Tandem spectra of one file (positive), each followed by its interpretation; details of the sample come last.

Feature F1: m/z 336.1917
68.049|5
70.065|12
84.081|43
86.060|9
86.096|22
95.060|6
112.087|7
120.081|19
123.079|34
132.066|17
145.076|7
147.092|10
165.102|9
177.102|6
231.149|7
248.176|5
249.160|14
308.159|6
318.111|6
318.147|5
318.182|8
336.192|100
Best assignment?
Tentative composition C17H26N3O4+. It comes off at 184 s.
Peak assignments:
  336.192 precursor
  318.182 C17H24N3O3+ loss of H2O
  308.159 C15H22N3O4+ loss of C2H4
  249.160 C14H21N2O2+ loss of C3H5NO2
  248.176 C14H22N3O+ loss of C3H4O3
  231.149 C14H19N2O+ loss of C3H7NO3
  177.102 C10H13N2O+ loss of C7H13NO3
  165.102 C9H13N2O+ loss of C8H13NO3
  147.092 C9H11N2+ loss of C8H15NO4
  145.076 C9H9N2+ loss of C8H17NO4
  132.066 C5H10NO3+
  123.079 C6H9N3+•
  120.081 C8H10N+
  112.087 C5H10N3+
  95.060 C5H7N2+
  86.096 C5H12N+
  86.060 C4H8NO+
  84.081 C5H10N+
  70.065 C4H8N+
  68.049 C4H6N+

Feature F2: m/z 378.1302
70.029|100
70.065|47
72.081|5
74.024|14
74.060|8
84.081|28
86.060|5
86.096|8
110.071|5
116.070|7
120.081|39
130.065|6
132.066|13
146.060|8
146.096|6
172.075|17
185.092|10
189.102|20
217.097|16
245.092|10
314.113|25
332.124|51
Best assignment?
Likely formula C17H19N3O7 ([M+H]+, ion C17H20N3O7+). It comes off at 220 s.
Candidates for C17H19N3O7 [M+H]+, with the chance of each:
  0.15 O=C(O)CC(NC(=O)CC1NC(=O)C(Cc2ccccc2)NC1=O)C(=O)O
  0.04 O=C(O)CC1NC(=O)C(CC(=O)O)NC(=O)C(Cc2ccccc2)NC1=O (in silico)
  0.81 other
Peak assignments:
  332.124 C16H18N3O5+ loss of CH2O2
  314.113 C16H16N3O4+ loss of CH2O2 + H2O
  245.092 C13H13N2O3+ loss of C4H7NO4
  217.097 C12H13N2O2+ loss of C5H7NO5
  189.102 C11H13N2O+ loss of C6H7NO6
  185.092 C8H13N2O3+ loss of C9H7NO4
  172.075 C11H10NO+
  146.096 C10H12N+
  146.060 C9H8NO+
  132.066 C5H10NO3+
  130.065 C9H8N+
  120.081 C8H10N+
  116.070 C5H10NO2+
  110.071 C5H8N3+
  86.096 C5H12N+
  86.060 C4H8NO+
  84.081 C5H10N+
  74.060 C3H8NO+
  74.024 C2H4NO2+
  72.081 C4H10N+
  70.065 C4H8N+
  70.029 C3H4NO+

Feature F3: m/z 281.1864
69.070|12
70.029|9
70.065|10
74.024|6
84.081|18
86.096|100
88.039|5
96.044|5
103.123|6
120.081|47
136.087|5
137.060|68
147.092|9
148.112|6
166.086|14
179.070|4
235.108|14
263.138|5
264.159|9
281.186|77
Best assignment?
Likely formula C15H24N2O3 ([M+H]+, ion C15H25N2O3+). It comes off at 190 s.
Candidates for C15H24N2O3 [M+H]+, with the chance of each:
  0.15 COc1cc(CCC(=O)NCCCCCN)ccc1O (in silico)
  0.85 other
Peak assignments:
  281.186 precursor
  264.159 C15H22NO3+ loss of NH3
  179.070 C10H11O3+ loss of C5H14N2
  166.086 C9H12NO2+ loss of C6H13NO
  148.112 C10H14N+ loss of C5H11NO3
  147.092 C9H11N2+ loss of C6H14O3
  137.060 C8H9O2+ loss of C7H16N2O
  120.081 C8H10N+ loss of C7H15NO3
  103.123 C5H15N2+ loss of C10H10O3
  96.044 C5H6NO+ loss of C10H19NO2
  88.039 C3H6NO2+ loss of C12H19NO
  86.096 C5H12N+ loss of C10H13NO3
  84.081 C5H10N+ loss of C10H15NO3
  74.024 C2H4NO2+
  70.065 C4H8N+
  70.029 C3H4NO+
  69.070 C5H9+

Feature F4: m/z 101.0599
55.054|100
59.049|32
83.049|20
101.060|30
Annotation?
Ion formula C5H9O2+; adduct and structure open. May be an in-source fragment. It comes off at 64 s.
Peak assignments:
  101.060 precursor
  83.049 C5H7O+ loss of H2O
  59.049 C3H7O+ loss of C2H2O
  55.054 C4H7+ loss of CH2O2

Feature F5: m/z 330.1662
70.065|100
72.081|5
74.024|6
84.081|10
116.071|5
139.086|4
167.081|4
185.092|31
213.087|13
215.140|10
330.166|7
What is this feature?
Likely formula C14H23N3O6 ([M+H]+, ion C14H24N3O6+). It comes off at 157 s.
Peak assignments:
  330.166 precursor
  215.140 C10H19N2O3+ loss of C4H5NO3
  213.087 C9H13N2O4+ loss of C5H11NO2
  185.092 C8H13N2O3+ loss of C6H11NO3
  167.081 C8H11N2O2+ loss of C6H13NO4
  139.086 C7H11N2O+ loss of C7H13NO5
  116.071 C5H10NO2+
  84.081 C5H10N+
  74.024 C2H4NO2+
  72.081 C4H10N+
  70.065 C4H8N+

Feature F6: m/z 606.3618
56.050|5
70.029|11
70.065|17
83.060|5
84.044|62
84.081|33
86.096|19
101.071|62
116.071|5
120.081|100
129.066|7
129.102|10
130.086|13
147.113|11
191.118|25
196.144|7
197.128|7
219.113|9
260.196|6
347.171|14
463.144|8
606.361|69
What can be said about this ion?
Likely formula C29H47N7O7 ([M+H]+, ion C29H48N7O7+). Class: Polypeptides. It comes off at 210 s.
Candidates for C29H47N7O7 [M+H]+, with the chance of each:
  0.12 CCC(C)C(NC(=O)C(CCC(N)=O)NC(=O)C(Cc1ccccc1)NC(=O)C(C)N)C(=O)NC(CCCCN)C(=O)O (in silico)
  0.88 other
Peak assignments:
  606.361 precursor
  347.171 C17H23N4O4+
  260.196 C12H26N3O3+
  219.113 C12H15N2O2+
  197.128 C10H17N2O2+
  196.144 C10H18N3O+
  191.118 C11H15N2O+
  147.113 C6H15N2O2+
  130.086 C6H12NO2+
  129.102 C6H13N2O+
  129.066 C5H9N2O2+
  120.081 C8H10N+
  116.071 C5H10NO2+
  101.071 C4H9N2O+
  86.096 C5H12N+
  84.081 C5H10N+
  84.044 C4H6NO+
  83.060 C4H7N2+
  70.065 C4H8N+
  70.029 C3H4NO+
  56.050 C3H6N+

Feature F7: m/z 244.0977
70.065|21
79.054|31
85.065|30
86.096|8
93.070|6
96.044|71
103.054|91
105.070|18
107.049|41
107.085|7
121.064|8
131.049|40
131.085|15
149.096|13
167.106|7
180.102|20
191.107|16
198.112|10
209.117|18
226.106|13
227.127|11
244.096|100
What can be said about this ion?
Tentative composition C14H14NO3+. It comes off at 214 s.
Candidates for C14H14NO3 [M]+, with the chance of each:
  0.38 2-(3-hydroxypyridin-1-ium-1-yl)-3-phenylpropanoate, O=C(O)C(Cc1ccccc1)[n+]1cccc(O)c1
  0.62 other
Peak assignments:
  244.096 precursor
  131.085 C10H11+ loss of C4H3NO3
  131.049 C9H7O+ loss of C5H7NO2
  121.064 C8H9O+ loss of C6H5NO2
  107.085 C8H11+ loss of C6H3NO3
  107.049 C7H7O+ loss of C7H7NO2
  105.070 C8H9+ loss of C6H5NO3
  103.054 C8H7+ loss of C6H7NO3
  96.044 C5H6NO+ loss of C9H8O2
  93.070 C7H9+ loss of C7H5NO3
  85.065 C5H9O+ loss of C9H5NO2
  79.054 C6H7+ loss of C8H7NO3
  70.065 C4H8N+ loss of C10H6O3

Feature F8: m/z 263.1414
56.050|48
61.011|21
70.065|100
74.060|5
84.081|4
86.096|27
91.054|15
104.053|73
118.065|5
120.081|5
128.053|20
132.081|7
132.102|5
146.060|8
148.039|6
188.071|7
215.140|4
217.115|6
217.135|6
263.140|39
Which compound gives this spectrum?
Likely formula C11H22N2O3S ([M+H]+, ion C11H23N2O3S+). Class: Carboxylic acids and derivatives. It comes off at 200 s.
Candidates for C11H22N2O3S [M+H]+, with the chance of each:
  0.42 methionylisoleucine, CCC(C)C(NC(=O)C(N)CCSC)C(=O)O
  0.58 other
Peak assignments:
  263.140 precursor
  215.140 C10H19N2O3+ loss of CH4S
  132.102 C6H14NO2+ loss of C5H9NOS
  132.081 C9H10N+ loss of C2H13NO3S
  128.053 C6H10NS+ loss of C5H13NO3
  120.081 C8H10N+ loss of C3H13NO3S
  118.065 C8H8N+ loss of C3H15NO3S
  104.053 C4H10NS+ loss of C7H13NO3
  91.054 C7H7+ loss of C4H16N2O3S
  86.096 C5H12N+ loss of C6H11NO3S
  84.081 C5H10N+ loss of C6H13NO3S
  74.060 C3H8NO+ loss of C8H15NO2S
  70.065 C4H8N+ loss of C7H15NO3S
  61.011 C2H5S+
  56.050 C3H6N+

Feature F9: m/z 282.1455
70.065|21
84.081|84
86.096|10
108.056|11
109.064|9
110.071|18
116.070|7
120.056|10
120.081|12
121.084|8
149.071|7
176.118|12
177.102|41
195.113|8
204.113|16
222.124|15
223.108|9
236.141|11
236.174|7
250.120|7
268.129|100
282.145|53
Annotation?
Tentative composition C13H20N3O4+. It comes off at 170 s.
Candidates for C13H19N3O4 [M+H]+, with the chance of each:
  0.17 COC(=O)c1ccc(NCCCCC(N)C(=O)O)cn1 (in silico)
  0.83 other
Peak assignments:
  282.145 precursor
  268.129 C12H18N3O4+ loss of CH2
  250.120 C12H16N3O3+ loss of CH4O
  223.108 C11H15N2O3+ loss of C2H5NO
  222.124 C11H16N3O2+ loss of C2H4O2
  204.113 C11H14N3O+ loss of C2H6O3
  195.113 C10H15N2O2+ loss of C3H5NO2
  177.102 C10H13N2O+ loss of C3H7NO3
  176.118 C10H14N3+ loss of C3H6O4
  149.071 C8H9N2O+ loss of C5H11NO3
  120.081 C8H10N+ loss of C5H10N2O4
  120.056 C6H6N3+ loss of C7H14O4
  116.070 C5H10NO2+ loss of C8H10N2O2
  110.071 C5H8N3+ loss of C8H12O4
  108.056 C5H6N3+ loss of C8H14O4
  86.096 C5H12N+ loss of C8H8N2O4
  84.081 C5H10N+ loss of C8H10N2O4
  70.065 C4H8N+

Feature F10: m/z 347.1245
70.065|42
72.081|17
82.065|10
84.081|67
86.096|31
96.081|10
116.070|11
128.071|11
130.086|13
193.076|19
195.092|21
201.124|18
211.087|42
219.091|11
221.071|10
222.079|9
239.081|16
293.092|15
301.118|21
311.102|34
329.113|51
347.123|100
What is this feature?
Likely formula C17H18N2O6 ([M+H]+, ion C17H19N2O6+). It comes off at 211 s.
Peak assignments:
  347.123 precursor
  329.113 C17H17N2O5+ loss of H2O
  311.102 C17H15N2O4+ loss of 2 H2O
  301.118 C16H17N2O4+ loss of CH2O2
  293.092 C17H13N2O3+ loss of 3 H2O
  239.081 C14H11N2O2+ loss of C3H8O4
  222.079 C14H10N2O+•
  221.071 C14H9N2O+ loss of C3H10O5
  219.091 C15H11N2+ loss of C2H8O6
  211.087 C13H11N2O+ loss of C4H8O5
  195.092 C13H11N2+ loss of C4H8O6
  193.076 C13H9N2+ loss of C4H10O6
  130.086 C6H12NO2+
  128.071 C6H10NO2+
  116.070 C5H10NO2+
  96.081 C6H10N+
  86.096 C5H12N+
  84.081 C5H10N+
  82.065 C5H8N+
  72.081 C4H10N+
  70.065 C4H8N+

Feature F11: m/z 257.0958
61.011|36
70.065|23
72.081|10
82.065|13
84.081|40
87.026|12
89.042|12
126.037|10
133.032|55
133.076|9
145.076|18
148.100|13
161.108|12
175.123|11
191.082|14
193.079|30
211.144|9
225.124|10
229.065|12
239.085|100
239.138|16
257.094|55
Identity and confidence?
Likely formula C11H16N2O3S ([M+H]+, ion C11H17N2O3S+). It comes off at 177 s.
Peak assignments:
  257.094 precursor
  239.085 C11H15N2O2S+ loss of H2O
  229.065 C9H13N2O3S+ loss of C2H4
  225.124 C11H17N2O3+ loss of S
  193.079 C10H13N2S+ loss of CH2O2 + H2O
  191.082 C10H11N2O2+ loss of CH6OS
  175.123 C11H15N2+ loss of H2O3S
  161.108 C10H13N2+ loss of CH4O3S
  148.100 C9H12N2+•
  145.076 C9H9N2+ loss of C2H8O3S
  133.076 C8H9N2+ loss of C3H8O3S
  133.032 C5H9O2S+ loss of C6H8N2O
  126.037 C6H8NS+ loss of C5H9NO3
  89.042 C4H9S+ loss of C7H8N2O3
  87.026 C4H7S+ loss of C7H10N2O3
  84.081 C5H10N+ loss of C6H7NO3S
  82.065 C5H8N+ loss of C6H9NO3S
  72.081 C4H10N+ loss of C7H7NO3S
  70.065 C4H8N+ loss of C7H9NO3S
  61.011 C2H5S+ loss of C9H12N2O3

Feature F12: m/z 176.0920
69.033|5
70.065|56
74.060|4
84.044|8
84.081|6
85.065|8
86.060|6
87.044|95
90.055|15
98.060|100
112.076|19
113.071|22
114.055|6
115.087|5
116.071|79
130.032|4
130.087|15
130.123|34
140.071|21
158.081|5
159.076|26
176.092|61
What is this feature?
Likely formula C7H13NO4 ([M+H]+, ion C7H14NO4+). Class: Carboxylic acids and derivatives. It comes off at 65 s.
Candidates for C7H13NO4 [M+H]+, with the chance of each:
  0.48 Spermidic acid, O=C(O)CCCNCCC(=O)O
  0.52 other
Peak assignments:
  176.092 precursor
  158.081 C7H12NO3+ loss of H2O
  140.071 C7H10NO2+ loss of 2 H2O
  130.087 C6H12NO2+ loss of CH2O2
  116.071 C5H10NO2+ loss of C2H4O2
  114.055 C5H8NO2+ loss of C2H6O2
  112.076 C6H10NO+ loss of CH2O2 + H2O
  98.060 C5H8NO+ loss of C2H6O3
  90.055 C3H8NO2+ loss of C4H6O2
  87.044 C4H7O2+ loss of C3H7NO2
  86.060 C4H8NO+ loss of C3H6O3
  85.065 C5H9O+ loss of C2H5NO3
  84.081 C5H10N+ loss of C2H4O4
  84.044 C4H6NO+ loss of C3H8O3
  74.060 C3H8NO+ loss of C4H6O3
  70.065 C4H8N+ loss of C3H6O4
  69.033 C4H5O+ loss of C3H9NO3

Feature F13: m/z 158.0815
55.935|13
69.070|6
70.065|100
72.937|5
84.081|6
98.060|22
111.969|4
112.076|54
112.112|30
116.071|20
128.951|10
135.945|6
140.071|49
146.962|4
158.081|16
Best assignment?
Ion formula C7H12NO3+; adduct and structure open. Class: Carboxylic acids and derivatives. It comes off at 91 s.
Peak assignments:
  158.081 precursor
  140.071 C7H10NO2+ loss of H2O
  116.071 C5H10NO2+ loss of C2H2O
  112.076 C6H10NO+ loss of CH2O2
  98.060 C5H8NO+ loss of C2H4O2
  84.081 C5H10N+ loss of C2H2O3
  70.065 C4H8N+ loss of C3H4O3
  69.070 C5H9+ loss of C2H3NO3

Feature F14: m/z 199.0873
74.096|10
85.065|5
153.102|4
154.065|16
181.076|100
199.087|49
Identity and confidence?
Likely formula C12H10N2O ([M+H]+, ion C12H11N2O+). It comes off at 214 s.
Candidates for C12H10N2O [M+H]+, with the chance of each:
  0.18 OCc1nccc2c1[nH]c1ccccc12
  0.09 9H-pyrido[3,4-b]indol-3-ylmethanol, OCc1cc2c(cn1)[nH]c1ccccc12
  0.73 other
Peak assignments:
  199.087 precursor
  181.076 C12H9N2+ loss of H2O
  154.065 C11H8N+ loss of CH3NO

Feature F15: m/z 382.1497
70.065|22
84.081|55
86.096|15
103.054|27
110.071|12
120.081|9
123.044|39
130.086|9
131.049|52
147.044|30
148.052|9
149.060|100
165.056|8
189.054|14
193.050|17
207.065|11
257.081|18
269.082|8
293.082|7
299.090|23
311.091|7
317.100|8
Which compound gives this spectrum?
Ion formula C18H24NO8+; adduct and structure open. It comes off at 224 s.
Peak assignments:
  317.100 C17H17O6+ loss of CH7NO2
  311.091 C18H15O5+ loss of H9NO3
  299.090 C17H15O5+ loss of CH9NO3
  293.082 C18H13O4+ loss of H11NO4
  269.082 C16H13O4+ loss of C2H11NO4
  257.081 C15H13O4+ loss of C3H11NO4
  207.065 C11H11O4+ loss of C7H13NO4
  193.050 C10H9O4+ loss of C8H15NO4
  189.054 C11H9O3+ loss of C7H15NO5
  149.060 C9H9O2+
  147.044 C9H7O2+
  131.049 C9H7O+
  123.044 C7H7O2+
  103.054 C8H7+

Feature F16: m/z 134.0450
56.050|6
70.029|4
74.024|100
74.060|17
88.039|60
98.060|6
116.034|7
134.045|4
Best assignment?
[M+H]+ of C4H7NO4: Aspartic acid, NC(CC(=O)O)C(=O)O. Class: Carboxylic acids and derivatives. It comes off at 65 s.
Candidates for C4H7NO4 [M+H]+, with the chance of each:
  0.94 Aspartic acid, NC(CC(=O)O)C(=O)O
  0.06 other
Peak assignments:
  134.045 precursor
  116.034 C4H6NO3+ loss of H2O
  88.039 C3H6NO2+ loss of CH2O2
  74.024 C2H4NO2+ loss of C2H4O2
  70.029 C3H4NO+ loss of CH2O2 + H2O
  56.050 C3H6N+ loss of CH2O4

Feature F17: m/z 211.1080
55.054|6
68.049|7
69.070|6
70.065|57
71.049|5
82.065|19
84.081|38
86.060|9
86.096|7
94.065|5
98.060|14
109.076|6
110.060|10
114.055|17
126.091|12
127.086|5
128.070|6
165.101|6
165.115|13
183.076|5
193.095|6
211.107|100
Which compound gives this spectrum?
Ion formula C10H15N2O3+; adduct and structure open. It comes off at 90 s.
Peak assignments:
  211.107 precursor
  183.076 C8H11N2O3+ loss of C2H4
  128.070 C6H10NO2+ loss of C4H5NO
  127.086 C6H11N2O+ loss of C4H4O2
  126.091 C7H12NO+ loss of C3H3NO2
  114.055 C5H8NO2+ loss of C5H7NO
  110.060 C6H8NO+ loss of C4H7NO2
  109.076 C6H9N2+ loss of C4H6O3
  98.060 C5H8NO+ loss of C5H7NO2
  94.065 C6H8N+ loss of C4H7NO3
  86.096 C5H12N+ loss of C5H3NO3
  86.060 C4H8NO+ loss of C6H7NO2
  84.081 C5H10N+ loss of C5H5NO3
  82.065 C5H8N+ loss of C5H7NO3
  71.049 C4H7O+ loss of C6H8N2O2
  70.065 C4H8N+ loss of C6H7NO3
  69.070 C5H9+ loss of C5H6N2O3
  68.049 C4H6N+ loss of C6H9NO3
  55.054 C4H7+ loss of C6H8N2O3

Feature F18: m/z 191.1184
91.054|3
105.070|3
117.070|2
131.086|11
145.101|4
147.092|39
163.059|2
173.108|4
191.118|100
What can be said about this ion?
Tentative composition C11H15N2O+. It comes off at 210 s.
Peak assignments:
  191.118 precursor
  173.108 C11H13N2+ loss of H2O
  147.092 C9H11N2+ loss of C2H4O
  131.086 C10H11+ loss of CH4N2O
  117.070 C9H9+ loss of C2H6N2O
  105.070 C8H9+ loss of C3H6N2O
  91.054 C7H7+ loss of C4H8N2O

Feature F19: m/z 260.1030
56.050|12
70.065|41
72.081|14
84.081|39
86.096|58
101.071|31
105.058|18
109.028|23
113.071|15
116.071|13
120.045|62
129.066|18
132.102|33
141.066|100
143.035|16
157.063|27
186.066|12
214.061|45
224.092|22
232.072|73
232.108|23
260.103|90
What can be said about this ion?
Tentative composition C13H14N3O3+. Another ion of the same compound would help confirm this. It comes off at 184 s.
Peak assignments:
  260.103 precursor
  232.108 C12H14N3O2+ loss of CO
  232.072 C11H10N3O3+ loss of C2H4
  214.061 C11H8N3O2+ loss of C2H6O
  186.066 C10H8N3O+ loss of C3H6O2
  157.063 C9H7N3+•
  141.066 C6H9N2O2+ loss of C7H5NO
  129.066 C5H9N2O2+ loss of C8H5NO
  120.045 C7H6NO+ loss of C6H8N2O2
  116.071 C5H10NO2+ loss of C8H4N2O
  113.071 C5H9N2O+ loss of C8H5NO2
  109.028 C6H5O2+ loss of C7H9N3O
  105.058 C7H7N+•
  101.071 C4H9N2O+ loss of C9H5NO2
  84.081 C5H10N+ loss of C8H4N2O3
  70.065 C4H8N+ loss of C9H6N2O3
  56.050 C3H6N+

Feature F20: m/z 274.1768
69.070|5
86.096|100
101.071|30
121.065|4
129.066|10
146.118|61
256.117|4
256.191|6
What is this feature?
Likely formula C12H23N3O4 ([M+H]+, ion C12H24N3O4+). Class: Carboxylic acids and derivatives. It comes off at 221 s.
Candidates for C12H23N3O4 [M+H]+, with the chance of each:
  0.16 CCC(C)C(NC(=O)C(C)NC(=O)CN)C(=O)OC (in silico)
  0.84 other
Peak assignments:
  146.118 C7H16NO2+ loss of C5H8N2O2
  129.066 C5H9N2O2+ loss of C7H15NO2
  121.065 C8H9O+ loss of C4H15N3O3
  101.071 C4H9N2O+ loss of C8H15NO3
  86.096 C5H12N+ loss of C7H12N2O4
  69.070 C5H9+

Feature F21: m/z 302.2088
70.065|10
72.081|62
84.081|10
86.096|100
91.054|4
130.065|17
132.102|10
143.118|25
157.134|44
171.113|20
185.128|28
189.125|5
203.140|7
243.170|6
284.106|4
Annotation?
Likely formula C14H27N3O4 ([M+H]+, ion C14H28N3O4+). It comes off at 218 s.
Candidates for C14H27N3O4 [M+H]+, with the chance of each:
  0.17 Ala-Val-Ile, CCC(C)C(NC(=O)C(NC(=O)C(C)N)C(C)C)C(=O)O
  0.12 Ala-Val-Leu, CC(C)CC(NC(=O)C(NC(=O)C(C)N)C(C)C)C(=O)O
  0.71 other
Peak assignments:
  243.170 C12H23N2O3+ loss of C2H5NO
  203.140 C9H19N2O3+ loss of C5H9NO
  185.128 C9H17N2O2+ loss of C5H11NO2
  171.113 C8H15N2O2+ loss of C6H13NO2
  157.134 C8H17N2O+ loss of C6H11NO3
  143.118 C7H15N2O+ loss of C7H13NO3
  132.102 C6H14NO2+ loss of C8H14N2O2
  130.065 C9H8N+ loss of C5H20N2O4
  91.054 C7H7+
  86.096 C5H12N+
  84.081 C5H10N+
  72.081 C4H10N+
  70.065 C4H8N+

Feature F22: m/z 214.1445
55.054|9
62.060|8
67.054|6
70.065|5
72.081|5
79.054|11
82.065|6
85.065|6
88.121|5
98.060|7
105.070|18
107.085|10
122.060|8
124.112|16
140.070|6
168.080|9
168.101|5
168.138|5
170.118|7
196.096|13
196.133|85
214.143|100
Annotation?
Ion formula C11H20NO3+; adduct and structure open. It comes off at 231 s.
Peak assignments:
  214.143 precursor
  196.133 C11H18NO2+ loss of H2O
  170.118 C9H16NO2+ loss of C2H4O
  168.138 C10H18NO+ loss of CH2O2
  168.101 C9H14NO2+ loss of C2H6O
  140.070 C7H10NO2+ loss of C4H10O
  124.112 C8H14N+ loss of C3H6O3
  107.085 C8H11+ loss of C3H9NO3
  105.070 C8H9+ loss of C3H11NO3
  98.060 C5H8NO+ loss of C6H12O2
  85.065 C5H9O+ loss of C6H11NO2
  82.065 C5H8N+ loss of C6H12O3
  79.054 C6H7+ loss of C5H13NO3
  72.081 C4H10N+ loss of C7H10O3
  70.065 C4H8N+ loss of C7H12O3
  67.054 C5H7+ loss of C6H13NO3
  62.060 C2H8NO+ loss of C9H12O2
  55.054 C4H7+ loss of C7H13NO3

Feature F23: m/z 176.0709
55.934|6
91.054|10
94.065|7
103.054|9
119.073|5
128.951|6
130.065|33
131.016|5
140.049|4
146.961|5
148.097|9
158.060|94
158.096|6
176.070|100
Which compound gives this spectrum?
Likely formula C10H9NO2 ([M+H]+, ion C10H10NO2+). It comes off at 130 s.
Peak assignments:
  176.070 precursor
  158.060 C10H8NO+ loss of H2O
  140.049 C10H6N+ loss of 2 H2O
  130.065 C9H8N+ loss of CH2O2
  103.054 C8H7+ loss of C2H3NO2
  94.065 C6H8N+ loss of C4H2O2
  91.054 C7H7+ loss of C3H3NO2

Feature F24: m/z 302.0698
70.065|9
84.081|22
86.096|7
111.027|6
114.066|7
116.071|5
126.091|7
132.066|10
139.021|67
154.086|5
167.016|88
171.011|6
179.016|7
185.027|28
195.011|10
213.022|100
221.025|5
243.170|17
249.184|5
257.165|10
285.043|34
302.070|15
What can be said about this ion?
Level 4: C12H16NO6S+. It comes off at 157 s.
Peak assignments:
  302.070 precursor
  285.043 C12H13O6S+ loss of NH3
  213.022 C9H9O4S+ loss of C3H7NO2
  195.011 C9H7O3S+ loss of C3H9NO3
  185.027 C8H9O3S+ loss of C4H7NO3
  179.016 C9H7O2S+ loss of C3H9NO4
  171.011 C7H7O3S+ loss of C5H9NO3
  167.016 C8H7O2S+ loss of C4H9NO4
  154.086 C8H12NO2+ loss of C4H4O4S
  139.021 C7H7OS+ loss of C5H9NO5
  111.027 C6H7S+ loss of C6H9NO6

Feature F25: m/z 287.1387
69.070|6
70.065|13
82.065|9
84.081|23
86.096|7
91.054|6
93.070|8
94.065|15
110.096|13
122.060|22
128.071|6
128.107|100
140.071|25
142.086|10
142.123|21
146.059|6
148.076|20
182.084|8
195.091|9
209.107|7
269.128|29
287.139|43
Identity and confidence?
Ion formula C16H19N2O3+; adduct and structure open. It comes off at 215 s.
Peak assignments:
  287.139 precursor
  269.128 C16H17N2O2+ loss of H2O
  209.107 C14H13N2+ loss of C2H6O3
  195.091 C13H11N2+ loss of C3H8O3
  148.076 C9H10NO+ loss of C7H9NO2
  146.059 C9H8NO+ loss of C7H11NO2
  142.086 C7H12NO2+ loss of C9H7NO
  140.071 C7H10NO2+ loss of C9H9NO
  128.107 C7H14NO+ loss of C9H5NO2
  128.071 C6H10NO2+ loss of C10H9NO
  122.060 C7H8NO+ loss of C9H11NO2
  110.096 C7H12N+ loss of C9H7NO3
  94.065 C6H8N+ loss of C10H11NO3
  93.070 C7H9+ loss of C9H10N2O3
  91.054 C7H7+ loss of C9H12N2O3
  86.096 C5H12N+
  84.081 C5H10N+
  82.065 C5H8N+
  70.065 C4H8N+
  69.070 C5H9+

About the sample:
Species: Mus musculus
MS platform: Q Exactive
Material: feces
Method: Q Exactive
Strain: C57BL/6J
Data set: Hyperglycemic Gut Antibiotic Resilience
